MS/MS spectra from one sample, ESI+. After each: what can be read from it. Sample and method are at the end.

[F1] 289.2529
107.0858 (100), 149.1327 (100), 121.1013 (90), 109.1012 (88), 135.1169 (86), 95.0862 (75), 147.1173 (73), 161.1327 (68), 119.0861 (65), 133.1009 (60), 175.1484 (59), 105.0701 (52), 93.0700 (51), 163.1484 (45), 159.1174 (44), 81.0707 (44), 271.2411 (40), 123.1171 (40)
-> Composition C20H33O+; not identified further. Estimated probability 1.00. Observed at 7.2 min.
Peak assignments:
  81.0707 C6H9+
  93.0700 C7H9+
  95.0862 C7H11+
  105.0701 C8H9+
  107.0858 C8H11+
  109.1012 C8H13+
  119.0861 C9H11+
  121.1013 C9H13+
  123.1171 C9H15+
  133.1009 C10H13+
  135.1169 C10H15+
  147.1173 C11H15+
  149.1327 C11H17+
  159.1174 C12H15+
  161.1327 C12H17+
  163.1484 C12H19+
  175.1484 C13H19+

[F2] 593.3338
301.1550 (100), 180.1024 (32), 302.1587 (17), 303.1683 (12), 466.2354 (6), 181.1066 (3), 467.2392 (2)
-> C33H45N4O6+; most likely C33H44N4O6 as [M+H]+. No structure assigned. Class: Tetrapyrroles and derivatives. Estimated probability 0.98. Observed at 7.3 min.
Possible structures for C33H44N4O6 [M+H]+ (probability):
  Urobilinogen, CCC1=C(C)C(Cc2[nH]c(Cc3[nH]c(CC4NC(=O)C(C)=C4CC)c(C)c3CCC(=O)O)c(CCC(=O)O)c2C)NC1=O: 0.45
  something else: 0.55
Peak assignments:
  180.1024 C10H14NO2+
  301.1550 C17H21N2O3+
  466.2354 C26H32N3O5+

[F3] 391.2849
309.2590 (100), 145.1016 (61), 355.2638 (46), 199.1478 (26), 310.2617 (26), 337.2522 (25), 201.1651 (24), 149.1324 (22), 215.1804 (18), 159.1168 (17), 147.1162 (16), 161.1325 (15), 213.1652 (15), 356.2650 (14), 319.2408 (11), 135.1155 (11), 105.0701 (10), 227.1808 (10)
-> C24H38O4, seen as [M+H]+. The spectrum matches 12-Ketolithocholic acid, CC(CCC(=O)O)C1CCC2C3CCC4CC(O)CCC4(C)C3CC(=O)C12C (MSI level 2). Observed at 6.2 min.
Peak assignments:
  105.0701 C8H9+
  145.1016 C11H13+
  147.1162 C11H15+
  149.1324 C11H17+
  159.1168 C12H15+
  161.1325 C12H17+
  199.1478 C15H19+
  201.1651 C15H21+
  213.1652 C16H21+
  215.1804 C16H23+
  227.1808 C17H23+
  309.2590 C23H33+ loss of CH6O4
  337.2522 C24H33O+ loss of 3 H2O
  355.2638 C24H35O2+ loss of 2 H2O

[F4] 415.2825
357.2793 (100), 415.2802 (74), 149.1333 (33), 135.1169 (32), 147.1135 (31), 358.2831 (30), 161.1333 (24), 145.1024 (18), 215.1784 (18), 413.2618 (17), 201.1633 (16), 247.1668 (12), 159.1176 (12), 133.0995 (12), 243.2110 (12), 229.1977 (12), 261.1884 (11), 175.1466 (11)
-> [M+Na]+ of C24H40O4: Deoxycholic acid, CC(CCC(=O)O)C1CCC2C3CCC4CC(O)CCC4(C)C3CC(O)C12C, or an isomer much like it. Estimated probability 0.92. Observed at 6.1 min.
Possible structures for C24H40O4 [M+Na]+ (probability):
  Deoxycholic acid, CC(CCC(=O)O)C1CCC2C3CCC4CC(O)CCC4(C)C3CC(O)C12C: 0.44
  CC(CCC(=O)O)C1CCC2C3CCC4CC(O)CCC4(C)C3C(O)CC12C: 0.06
  ChenoDeoxyCholic acid, CC(CCC(=O)O)C1CCC2C3C(O)CC4CC(O)CCC4(C)C3CCC12C: 0.05
  CC(CCC(=O)O)C1CC(O)C2C3CCC4CC(O)CCC4(C)C3CCC12C: 0.03
  Avideoxycholic acid, CC(CCC(=O)O)C1C(O)CC2C3CCC4CC(O)CCC4(C)C3CCC21C: 0.03
  something else: 0.39
Peak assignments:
  135.1169 C10H15+
  145.1024 C11H13+
  149.1333 C11H17+
  159.1176 C12H15+
  161.1333 C12H17+
  201.1633 C15H21+
  243.2110 C18H27+
  247.1668 C14H24NaO2+
  357.2793 C24H37O2+ loss of H3NaO2
  415.2802 C24H40NaO4+ precursor

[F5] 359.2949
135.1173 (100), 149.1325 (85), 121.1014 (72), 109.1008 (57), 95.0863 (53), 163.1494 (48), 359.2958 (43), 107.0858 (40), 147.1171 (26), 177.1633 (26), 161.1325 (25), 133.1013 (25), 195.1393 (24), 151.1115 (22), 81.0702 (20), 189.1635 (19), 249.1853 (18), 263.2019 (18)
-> Lithocholic acid, C24H40O3, [M+H-H2O]+, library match (level 2). SMILES CC(CCC(=O)O)C1CCC2C3CCC4CC(O)CCC4(C)C3CCC12C. (Lipids and lipid-like molecules > Steroids and steroid derivatives). Observed at 7.3 min.
Peak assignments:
  95.0863 C7H11+
  107.0858 C8H11+
  109.1008 C8H13+
  121.1014 C9H13+
  133.1013 C10H13+
  135.1173 C10H15+
  147.1171 C11H15+
  149.1325 C11H17+
  151.1115 C10H15O+
  161.1325 C12H17+
  163.1494 C12H19+
  177.1633 C13H21+
  189.1635 C14H21+
  249.1853 C16H25O2+
  263.2019 C17H27O2+ loss of C7H12
  359.2958 C24H39O2+ precursor

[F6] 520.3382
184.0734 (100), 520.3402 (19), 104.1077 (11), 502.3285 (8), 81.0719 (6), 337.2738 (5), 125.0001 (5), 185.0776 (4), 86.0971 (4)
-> LPC 18:2, C26H50NO7P, [M+H]+; lysophosphatidylcholine by its class-specific fragments. Observed at 6.8 min.
Peak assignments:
  104.1077 C5H14NO+
  125.0001 C2H6O4P+
  184.0734 C5H15NO4P+
  337.2738 C21H37O3+
  502.3285 C26H49NO6P+ loss of H2O
  520.3402 C26H51NO7P+ precursor

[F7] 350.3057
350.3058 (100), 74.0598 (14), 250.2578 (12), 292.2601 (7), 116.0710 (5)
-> Composition C22H40NO2+; not identified further. Estimated probability 0.97. Observed at 6.4 min.
Peak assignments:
  74.0598 C3H8NO+
  116.0710 C5H10NO2+
  350.3058 C22H40NO2+ precursor

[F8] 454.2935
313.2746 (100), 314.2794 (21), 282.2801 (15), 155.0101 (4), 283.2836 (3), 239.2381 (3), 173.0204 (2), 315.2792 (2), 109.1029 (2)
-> [M+H]+ of LPE 16:0, C21H44NO7P (rule-based lipid annotation). Observed at 7.0 min.
Peak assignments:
  282.2801 C18H36NO+
  313.2746 C19H37O3+

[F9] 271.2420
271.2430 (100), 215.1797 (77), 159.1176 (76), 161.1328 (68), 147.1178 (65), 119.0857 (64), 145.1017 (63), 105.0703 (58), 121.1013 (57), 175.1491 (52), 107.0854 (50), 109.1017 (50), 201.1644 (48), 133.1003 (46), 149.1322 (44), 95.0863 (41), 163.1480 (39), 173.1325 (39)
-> Composition C20H31+; not identified further. Estimated probability 1.00. Observed at 7.2 min.
Peak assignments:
  95.0863 C7H11+
  105.0703 C8H9+
  107.0854 C8H11+
  109.1017 C8H13+
  119.0857 C9H11+
  121.1013 C9H13+
  145.1017 C11H13+
  147.1178 C11H15+
  149.1322 C11H17+
  159.1176 C12H15+
  161.1328 C12H17+
  163.1480 C12H19+
  173.1325 C13H17+ loss of C7H14
  175.1491 C13H19+ loss of C7H12
  201.1644 C15H21+ loss of C5H10
  215.1797 C16H23+ loss of C4H8
  271.2430 C20H31+ precursor

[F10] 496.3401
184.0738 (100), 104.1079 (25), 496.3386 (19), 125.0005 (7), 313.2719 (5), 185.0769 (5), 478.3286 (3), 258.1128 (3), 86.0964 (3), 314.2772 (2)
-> Fragments are those of a lysophosphatidylcholine. Mass fits LPC 16:0, C24H50NO7P, as [M+H]+. Observed at 7.0 min.
Peak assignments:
  104.1079 C5H14NO+
  125.0005 C2H6O4P+
  184.0738 C5H15NO4P+
  496.3386 C24H51NO7P+ precursor

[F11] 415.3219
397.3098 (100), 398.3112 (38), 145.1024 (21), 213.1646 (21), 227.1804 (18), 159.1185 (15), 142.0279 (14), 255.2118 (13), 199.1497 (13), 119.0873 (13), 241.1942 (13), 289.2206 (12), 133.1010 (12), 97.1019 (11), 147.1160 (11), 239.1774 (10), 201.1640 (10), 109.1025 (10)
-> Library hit: trihydroxycholestanoic acid; C27H46O5; [M+H-2H2O]+; CC(CCCC(C)C1CCC2C3C(O)CC4CC(O)CCC4(C)C3CC(O)C12C)C(=O)O. Belongs to Lipids and lipid-like molecules > Steroids and steroid derivatives. Observed at 6.6 min.
Peak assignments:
  133.1010 C10H13+
  145.1024 C11H13+
  201.1640 C15H21+
  213.1646 C16H21+
  227.1804 C17H23+
  255.2118 C19H27+
  397.3098 C27H41O2+ loss of H2O

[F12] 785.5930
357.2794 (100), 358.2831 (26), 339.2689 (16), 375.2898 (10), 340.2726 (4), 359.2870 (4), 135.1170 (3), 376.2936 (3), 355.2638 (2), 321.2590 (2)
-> Composition C48H81O8+; not identified further. Class: Steroids and steroid derivatives. Estimated probability 1.00. Observed at 6.1 min.
Possible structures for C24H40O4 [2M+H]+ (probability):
  ChenoDeoxyCholic acid, CC(CCC(=O)O)C1CCC2C3C(O)CC4CC(O)CCC4(C)C3CCC12C: 0.30
  Hyodeoxycholic acid, CC(CCC(=O)O)C1CCC2C3CC(O)C4CC(O)CCC4(C)C3CCC12C: 0.06
  something else: 0.64
Peak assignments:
  339.2689 C24H35O+
  357.2794 C24H37O2+
  375.2898 C24H39O3+

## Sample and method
Source given for the study: food metagenome
Mass spectrometer: maXis
Study design: Demo dataset of untargeted metabolomics of food and stool samples extracted in ethanol following FoodOmics protocols.
Method: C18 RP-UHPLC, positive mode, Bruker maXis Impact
Extract: ethanol
Project: Metabolomics2018 demo data
